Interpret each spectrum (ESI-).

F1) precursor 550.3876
196.0372 68 <C5H11NO5P->
353.3424 758 <C23H45O2->
550.3876 999 <C28H57NO7P- (precursor)>
Interpretation: [M-H]- of LPE 23:0, C28H58NO7P (rule-based lipid annotation). The spectrum gives chain length, not branching or attachment site. Retention time: 9.6 min. Collision energy 21.5.

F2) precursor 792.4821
156.0014 41
231.8976 44
247.1696 462 <C16H23O2->
277.2169 999 <C18H29O2->
732.4606 952 <C41H67NO8P->
Interpretation: Level 3: PC 16:4_18:3 | C42H70NO8P | [M+HCOO]-. Retention time: 7.6 min. Collision energy 21.5.

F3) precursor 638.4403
353.3420 283 <C23H45O2->
578.4188 999 <C30H61NO7P->
Interpretation: Level 3: LPC 23:0 | C31H64NO7P | [M+HCOO]-. Retention time: 9.4 min. Collision energy 21.5.

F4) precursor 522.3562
58.0409 57
196.0367 67
214.0485 37 <C5H13NO6P->
325.3112 838 <C21H41O2->
522.3561 999 <C26H53NO7P- (precursor)>
Interpretation: lysophosphatidylethanolamine; LPE 21:0; C26H54NO7P; [M-H]-. The spectrum gives chain length, not branching or attachment site. Retention time: 7.7 min. Collision energy 21.5.

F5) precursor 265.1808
63.9186 138
71.9485 141
99.9429 184
143.0315 133
166.9276 170
219.1748 999 <C15H23O->
Interpretation: The ion is C16H25O3-. Retention time: 3.6 min. Collision energy 21.5.

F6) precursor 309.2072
75.0597 63
106.1179 64
155.1064 364
171.1017 276 <C9H15O3->
193.1233 147 <C12H17O2->
193.2321 66
291.1968 881 <C18H27O3->
309.2064 999 <C18H29O4- (precursor)>
Interpretation: Ion C18H29O4-, likely [M-H]- of C18H30O4; structure open. Class: Fatty Acyls. Retention time: 7.0 min. Collision energy 21.5.

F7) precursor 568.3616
61.0014 49
61.0043 44
133.0139 42 <C4H5O5->
238.0629 43 <C11H13NO3P->
283.2353 48
283.2636 287 <C18H35O2->
340.3825 51
367.3517 55
408.1865 49
418.6821 52
508.3403 999 <C25H51NO7P->
Interpretation: LPC 18:0, C26H54NO7P, [M+HCOO]-; lysophosphatidylcholine by its class-specific fragments. Retention time: 4.0 min. Collision energy 21.5.

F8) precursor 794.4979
247.1700 508 <C16H23O2->
279.2328 999 <C18H31O2->
472.2476 68 <C23H39NO7P->
504.3100 44 <C25H47NO7P->
734.4766 891 <C41H69NO8P->
Interpretation: Fragments are those of a phosphatidylcholine. Mass fits PC 16:4_18:2, C42H72NO8P, as [M+HCOO]-. Retention time: 8.6 min. Collision energy 21.5.

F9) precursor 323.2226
72.0029 215
138.8824 217
174.9557 326
277.2168 999 <C18H29O2->
Interpretation: The ion is C19H31O4-. Retention time: 3.7 min. Collision energy 21.5.

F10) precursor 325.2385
69.0353 999 <C4H5O->
69.0395 241
145.9177 52
187.1729 44
279.2327 910 <C18H31O2->
307.1911 84
Interpretation: The ion is C19H33O4-. Class: Fatty Acyls. Retention time: 4.8 min. Collision energy 21.5.

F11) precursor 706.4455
203.1795 41 <C15H23->
247.1700 401 <C16H23O2->
279.2328 999 <C18H31O2->
444.2146 57 <C21H35NO7P->
706.4451 272 <C39H65NO8P- (precursor)>
Interpretation: Lipid: PE 16:4_18:2 (C39H66NO8P, [M-H]-). Retention time: 9.0 min. Collision energy 21.5.

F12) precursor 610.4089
148.8194 54
224.0677 62
234.8339 58
325.3115 312 <C21H41O2->
550.3868 999 <C28H57NO7P->
Interpretation: Fragments are those of a lysophosphatidylcholine. Mass fits LPC 21:0, C29H60NO7P, as [M+HCOO]-. Retention time: 7.4 min. Collision energy 21.5.

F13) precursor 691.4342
78.9575 190
112.9843 47
152.9946 348
277.2171 999 <C18H29O2->
413.2095 893 <C21H34O6P->
431.2202 318 <C21H36O7P->
691.4356 450 <C39H64O8P- (precursor)>
Interpretation: [M-H]- of PA 18:3_18:3, C39H65O8P (rule-based lipid annotation). Retention time: 9.6 min. Collision energy 21.5.

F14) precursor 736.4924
152.9947 95 <C3H6O5P->
277.2173 615 <C18H29O2->
279.2329 727 <C18H31O2->
279.2642 36
456.2509 34 <C23H39NO6P->
736.4924 999 <C41H71NO8P- (precursor)>
Interpretation: Ion C41H71NO8P-, likely [M-H]- of C41H72NO8P; structure open. Class: Glycerophospholipids. Retention time: 8.6 min. Collision energy 21.5.

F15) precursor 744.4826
121.9967 59
148.0719 63
155.1062 85
209.1175 108 <C12H17O3->
242.8644 64
255.2323 455 <C16H31O2->
277.1815 71 <C17H25O3->
291.1965 242 <C18H27O3->
309.2073 703 <C18H29O4->
452.2767 182 <C21H43NO7P->
548.0429 70
744.4839 999 <C39H71NO10P- (precursor)>
Interpretation: The ion is C39H71NO10P-. Class: Glycerophospholipids. Retention time: 7.9 min. Collision energy 21.5.

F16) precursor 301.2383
199.8501 117
225.1194 92
243.8249 97
247.2103 89
255.2328 999 <C16H31O2->
Interpretation: The ion is C17H33O4-. Retention time: 6.1 min. Collision energy 21.5.

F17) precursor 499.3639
70.9297 59
125.0959 521
126.8426 61
159.1135 58
169.0857 47
187.0968 254 <C9H15O4->
243.1239 566 <C12H19O5->
255.2326 735 <C16H31O2->
261.1341 466 <C12H21O6->
413.9405 60
499.3636 999 <C28H51O7- (precursor)>
Interpretation: The ion is C28H51O7-. Retention time: 6.6 min. Collision energy 21.5.

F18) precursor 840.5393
70.8893 271
84.9569 49
116.9775 62
239.9476 49
247.0146 60
277.2183 89
279.2323 657 <C18H31O2->
293.2123 401 <C18H29O3->
307.2267 98 <C19H31O3->
371.6573 56
504.3099 72 <C25H47NO7P->
621.6711 53
652.3383 61
780.5176 999 <C43H75NO9P->
794.5355 223 <C44H77NO9P->
Interpretation: The ion is C45H79NO11P-. Retention time: 7.9 min. Collision energy 21.5.

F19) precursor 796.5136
219.2076 52
249.1854 296 <C16H25O2->
251.2013 174 <C16H27O2->
277.2170 413 <C18H29O2->
279.2328 565 <C18H31O2->
474.2630 60 <C23H41NO7P->
736.3600 43
736.4926 999 <C41H71NO8P->
Interpretation: Fragments are those of a phosphatidylcholine. Mass fits PC 34:5, C42H74NO8P, as [M+HCOO]-. Retention time: 9.2 min. Collision energy 21.5.

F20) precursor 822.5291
275.2016 47 <C18H27O2->
277.2172 999 <C18H29O2->
502.2939 65 <C25H45NO7P->
762.5080 811 <C43H73NO8P->
Interpretation: Head-group and chain ions give phosphatidylcholine: PC 18:3_18:3, C44H76NO8P, [M+HCOO]-. Retention time: 9.4 min. Collision energy 21.5.

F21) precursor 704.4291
247.1697 351 <C16H23O2->
277.2173 999 <C18H29O2->
444.2151 79 <C21H35NO7P->
704.4315 248 <C39H63NO8P- (precursor)>
Interpretation: [M-H]- of PE 16:4_18:3, C39H64NO8P (rule-based lipid annotation). Chain lengths come from the fragments; sn-positions and double-bond positions are open. Retention time: 7.9 min. Collision energy 21.5.

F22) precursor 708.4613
57.0356 82
249.1856 367 <C16H25O2->
251.2011 592 <C16H27O2->
277.2170 999 <C18H29O2->
279.2323 920 <C18H31O2->
448.2404 93
708.4628 713 <C39H67NO8P- (precursor)>
Interpretation: Ion C39H67NO8P-, likely [M-H]- of C39H68NO8P; structure open. Class: Glycerophospholipids. Retention time: 9.4 min. Collision energy 21.5.

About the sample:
Sample origin: Solanum lycopersicum
Acquired on: Thermo Q Exactive Plus Orbitrap
Run details: method: C30 reversed phase, negative mode; extract: isopropanol/chloroform/methanol lipid extraction; strain: Moneymaker; treatment: hypoxia (48 h waterlogging); material: roots; chromatography: Reversed phase; Thermo Accucore C30 (150 x 2.1mm,2.6um)
Data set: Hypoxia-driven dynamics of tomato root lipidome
